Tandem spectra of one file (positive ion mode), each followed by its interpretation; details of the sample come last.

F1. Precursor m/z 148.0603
strong (>30%): 84.045 [C4H6NO+ (loss of CH2O2 + H2O)]
medium (5-30%): 102.055 [C4H8NO2+ (loss of CH2O2)] 130.050 [C5H8NO3+ (loss of H2O)]
weak (<5%): 56.050 [C3H6N+ (loss of C2H4O4)]
Call: glutamic acid, C5H9NO4, [M+H]+, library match (level 2). SMILES NC(CCC(=O)O)C(=O)O. Belongs to Organic acids and derivatives > Carboxylic acids and derivatives.

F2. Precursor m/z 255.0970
strong (>30%): 123.056 [C6H7N2O+]
weak (<5%): 57.034 [C3H5O+] 85.029 [C4H5O2+]
Call: [M]+ of Nicotinamide riboside (C11H15N2O5); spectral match. C(N)(=O)c1ccc[n+](C2OC(CO)C(O)C2O)c1. Class: Organooxygen compounds.

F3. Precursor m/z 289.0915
strong (>30%): 127.039 [C6H7O3+]
medium (5-30%): 81.034 [C5H5O+] 85.029 [C4H5O2+] 97.029 [C5H5O2+] 99.044 [C5H7O2+] 109.029 [C6H5O2+]
weak (<5%): 53.039 69.034 [C4H5O+] 71.050 [C4H7O+]
Call: The ion is C12H17O8+. (p = 1.00).

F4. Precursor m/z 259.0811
strong (>30%): 97.029 [C5H5O2+]
medium (5-30%): 85.029 [C4H5O2+]
weak (<5%): 69.034 [C4H5O+] 105.111
Call: The ion is C11H15O7+. (p = 1.00).

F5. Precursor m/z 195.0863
strong (>30%): 85.029 [C4H5O2+]
medium (5-30%): 57.034 [C3H5O+] 61.029 [C2H5O2+] 69.034 [C4H5O+] 73.029 [C3H5O2+] 81.034 [C5H5O+] 91.039 [C3H7O3+] 97.029 [C5H5O2+ (loss of C2H10O4)] 99.044 [C5H7O2+ (loss of C2H8O4)] 109.028 [C6H5O2+ (loss of CH10O4)] 127.039 [C6H7O3+ (loss of CH8O3)] 145.050 [C6H9O4+ (loss of CH6O2)]
weak (<5%): 87.045
Call: Ion C7H15O6+, likely [M+H]+ of C7H14O6; structure open. Class: Organooxygen compounds. (p = 0.96).
Possible structures for C7H14O6 [M+H]+ (probability): Methyl beta-galactoside, COC1OC(CO)C(O)C(O)C1O (0.42); 2-(hydroxymethyl)-5-methoxyoxane-3,4,5-triol, COC1(O)COC(CO)C(O)C1O (0.04); none of these (0.54)

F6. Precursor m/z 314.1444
strong (>30%): 117.055 [C5H9O3+]
medium (5-30%): 57.034 [C3H5O+] 73.029 [C3H5O2+] 85.029 [C4H5O2+] 99.045 [C5H7O2+]
weak (<5%): 71.013 145.050
Call: Ion C11H24NO9+, likely [M+NH4]+ of C11H20O9; structure open. (p = 0.98).

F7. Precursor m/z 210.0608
strong (>30%): 129.018 [C5H5O4+ (loss of CH7NO3)] 139.003 147.029 [C5H7O5+ (loss of CH5NO2)] 157.013 [C6H5O5+ (loss of 2 H2O + NH3)]
medium (5-30%): 85.029 97.029 157.050 175.024 [C6H7O6+ (loss of H2O + NH3)]
weak (<5%): 101.024 111.008 [C5H3O3+ (loss of CH9NO4)] 175.059
Call: Citric acid, C6H8O7, [M+NH4]+, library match (level 2). SMILES O=C(O)CC(O)(CC(=O)O)C(=O)O. (Carboxylic acids and derivatives).

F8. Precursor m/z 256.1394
strong (>30%): 85.029 [C4H5O2+] 127.039 [C6H7O3+] 145.050 [C6H9O4+] 155.082
medium (5-30%): 57.034 [C3H5O+] 61.029 [C2H5O2+] 69.034 [C4H5O+] 73.029 [C3H5O2+] 91.039 [C3H7O3+] 97.029 [C5H5O2+] 114.055 115.039 [C5H7O3+] 123.055 124.059 129.018 [C5H5O4+] 143.034 [C6H7O4+] 161.044 [C6H9O5+ (loss of C3H13NO2)] 163.060 [C6H11O5+ (loss of C3H11NO2)] 189.039
weak (<5%): 99.092 113.024 [C5H5O3+] 157.013 239.113 [C9H19O7+ (loss of NH3)]
Call: Ion C9H22NO7+, likely [M+NH4]+ of C9H18O7; structure open. (p = 0.96).

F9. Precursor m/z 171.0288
strong (>30%): 97.029 [C5H5O2+ (loss of C2H2O3)]
medium (5-30%): 57.034 [C3H5O+] 69.034 [C4H5O+] 72.045 83.013 [C4H3O2+ (loss of C3H4O3)] 89.072 115.039 [C5H7O3+ (loss of C2O2)] 125.024 [C6H5O3+ (loss of CH2O2)] 143.034 [C6H7O4+ (loss of CO)]
Call: The ion is C7H7O5+. (p = 1.00).

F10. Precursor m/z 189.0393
strong (>30%): 97.029 [C5H5O2+ (loss of C2H4O4)] 115.039 [C5H7O3+ (loss of C2H2O3)] 143.034 [C6H7O4+ (loss of CH2O2)] 171.029 [C7H7O5+ (loss of H2O)] 189.039 [C7H9O6+ precursor]
medium (5-30%): 57.034 [C3H5O+] 69.034 [C4H5O+] 83.013 [C4H3O2+] 101.024 [C4H5O3+ (loss of C3H4O3)] 125.024 [C6H5O3+ (loss of CH2O2 + H2O)] 157.013 [C6H5O5+ (loss of CH4O)]
weak (<5%): 55.019
Call: The ion is C7H9O6+. (p = 0.99).

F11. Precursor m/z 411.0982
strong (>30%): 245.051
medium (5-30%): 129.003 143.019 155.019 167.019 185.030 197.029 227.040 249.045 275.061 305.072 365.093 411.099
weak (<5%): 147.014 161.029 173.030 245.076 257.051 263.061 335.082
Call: Unknown.

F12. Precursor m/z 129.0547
strong (>30%): 83.050 [C5H7O+ (loss of CH2O2)] 111.044 [C6H7O2+ (loss of H2O)]
medium (5-30%): 55.055 [C4H7+ (loss of C2H2O3)] 67.055 [C5H7+ (loss of CH2O3)]
weak (<5%): 65.039 [C5H5+ (loss of CH2O2 + H2O)] 93.034 129.055 [C6H9O3+ precursor]
Call: Ion C6H9O3+, likely [M+H]+ of C6H8O3; structure open. (p = 0.94).
Possible structures for C6H8O3 [M+H]+ (probability): 4-hydroxy-3-methoxycyclopent-2-en-1-one, COC1=CC(=O)CC1O (0.48); 5-hydroxy-3-methoxycyclopent-2-en-1-one, COC1=CC(=O)C(O)C1 (0.10); 4-methoxypenta-2,4-dienoic acid, C=C(C=CC(=O)O)OC (0.05); 3-hydroxy-2-methoxycyclopent-2-en-1-one, COC1=C(O)CCC1=O (0.04); none of these (0.33)
